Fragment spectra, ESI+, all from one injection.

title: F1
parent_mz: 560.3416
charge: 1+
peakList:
- [70.0654, 100, "C4H8N+"]
- [147.0764, 38, "C5H11N2O3+"]
- [130.0499, 30, "C5H8NO3+"]
- [560.3417, 27, "C27H47N5NaO6+ precursor"]
- [226.1186, 22, "C10H16N3O3+"]
- [115.0867, 19, "C5H11N2O+"]
- [84.0445, 19, "C4H6NO+"]
- [417.2837, 18, "C21H38N4NaO3+"]
- [350.2048, 15, "C16H29N3NaO4+"]
- [463.2900, 14, "C22H40N4NaO5+ loss of C5H7NO"]
- [85.0286, 13, "C4H5O2+"]
- [183.1494, 12, "C10H19N2O+"]
- [114.0914, 11, "C6H12NO+"]
- [227.1752, 11, "C12H23N2O2+"]
- [72.0810, 10, "C4H10N+"]
- [138.0525, 8, "C5H9NNaO2+"]
- [253.1523, 8, "C11H22N2NaO3+"]
- [255.1703, 8, "C13H23N2O3+"]
- [86.0965, 8, "C5H12N+"]
- [372.1878, 8, "C15H26N5O6+"]
- [61.0288, 7, "C2H5O2+"]
- [91.0391, 7, "C3H7O3+"]
ID: C27H47N5NaO6+; most likely C27H47N5O6 as [M+Na]+. No structure assigned. Likely class: Polypeptides. This ion alone may not settle the call. (p = 0.92). It comes off at 2.8 min.

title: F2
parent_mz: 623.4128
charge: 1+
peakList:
- [169.1336, 100, "C9H17N2O+"]
- [197.1284, 95, "C10H17N2O2+"]
- [70.0654, 55, "C4H8N+"]
- [199.1440, 45, "C10H19N2O2+"]
- [116.0706, 40, "C5H10NO2+"]
- [171.1492, 37, "C9H19N2O+"]
- [72.0810, 35, "C4H10N+"]
- [312.1918, 27, "C15H26N3O4+"]
- [86.0965, 18, "C5H12N+"]
- [211.1441, 13, "C11H19N2O2+"]
- [198.1319, 10]
- [170.1369, 8]
- [183.1492, 8, "C10H19N2O+"]
- [310.2125, 7, "C16H28N3O3+"]
- [296.1968, 5, "C15H26N3O3+"]
- [312.2281, 5, "C16H30N3O3+"]
- [200.1475, 5]
ID: The ion is C31H55N6O7+. Likely class: Polypeptides. (p = 1.00). It comes off at 2.8 min.

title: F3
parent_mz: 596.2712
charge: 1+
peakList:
- [136.0757, 100, "C8H10NO+"]
- [86.0965, 26, "C5H12N+"]
- [188.0706, 23, "C11H10NO2+"]
- [215.1395, 10, "C10H19N2O3+"]
- [229.1186, 10, "C10H17N2O4+"]
- [205.0974, 9, "C11H13N2O2+"]
- [368.1607, 9, "C20H22N3O4+"]
- [171.1127, 8, "C8H15N2O2+"]
- [137.0790, 7]
- [270.1811, 6, "C13H24N3O3+"]
- [70.0654, 6, "C4H8N+"]
- [72.0810, 6, "C4H10N+"]
- [201.1233, 6, "C9H17N2O3+"]
- [116.0706, 5, "C5H10NO2+"]
- [143.1177, 5, "C7H15N2O+"]
ID: C30H38N5O8+; most likely C30H37N5O8 as [M+H]+. No structure assigned. Likely class: Polypeptides. (p = 0.95). It comes off at 2.8 min.
Possible structures for C30H37N5O8 [M+H]+ (probability): 0.09 CC(C)CC(N)C(=O)NC(CC(=O)O)C(=O)NC(Cc1ccc(O)cc1)C(=O)NC(Cc1c[nH]c2ccccc12)C(=O)O (in silico) | 0.03 CCC(C)C(N)C(=O)NC(CC(=O)O)C(=O)NC(Cc1ccc(O)cc1)C(=O)NC(Cc1c[nH]c2ccccc12)C(=O)O (in silico) | 0.88 none of these

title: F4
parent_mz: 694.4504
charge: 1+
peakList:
- [171.1128, 100, "C8H15N2O2+"]
- [169.1336, 99, "C9H17N2O+"]
- [197.1285, 93, "C10H17N2O2+"]
- [72.0811, 88, "C4H10N+"]
- [270.1813, 71, "C13H24N3O3+"]
- [70.0654, 66, "C4H8N+"]
- [143.1180, 64, "C7H15N2O+"]
- [312.1918, 48, "C15H26N3O4+"]
- [116.0706, 38, "C5H10NO2+"]
- [225.1599, 24, "C12H21N2O2+"]
- [383.2654, 13]
- [86.0965, 12, "C5H12N+"]
- [268.1657, 10, "C13H22N3O3+"]
- [169.0972, 9, "C8H13N2O2+"]
- [271.1851, 9]
- [198.1320, 9]
- [170.1369, 9]
- [211.1441, 9, "C11H19N2O2+"]
- [172.1162, 8]
- [183.1492, 8, "C10H19N2O+"]
- [185.1649, 7, "C10H21N2O+"]
- [313.1955, 7]
ID: C34H60N7O8+; most likely C34H59N7O8 as [M+H]+. No structure assigned. Likely class: Polypeptides. (p = 0.94). It comes off at 2.9 min.

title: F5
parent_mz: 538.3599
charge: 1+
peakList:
- [183.1493, 100, "C10H19N2O+"]
- [70.0655, 82, "C4H8N+"]
- [211.1442, 72, "C11H19N2O2+"]
- [116.0707, 22, "C5H10NO2+"]
- [326.2076, 20, "C16H28N3O4+"]
- [213.1599, 19, "C11H21N2O2+"]
- [310.2126, 18, "C16H28N3O3+"]
- [185.1649, 18, "C10H21N2O+"]
- [86.0966, 16, "C5H12N+"]
- [72.0811, 11, "C4H10N+"]
- [184.1527, 10]
- [212.1478, 7]
- [327.2111, 4]
ID: C27H48N5O6+; most likely C27H47N5O6 as [M+H]+. No structure assigned. Likely class: Polypeptides. (p = 1.00). It comes off at 2.8 min.

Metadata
Organism: Homo sapiens
Mass spectrometer: Q Exactive
Material: human milk
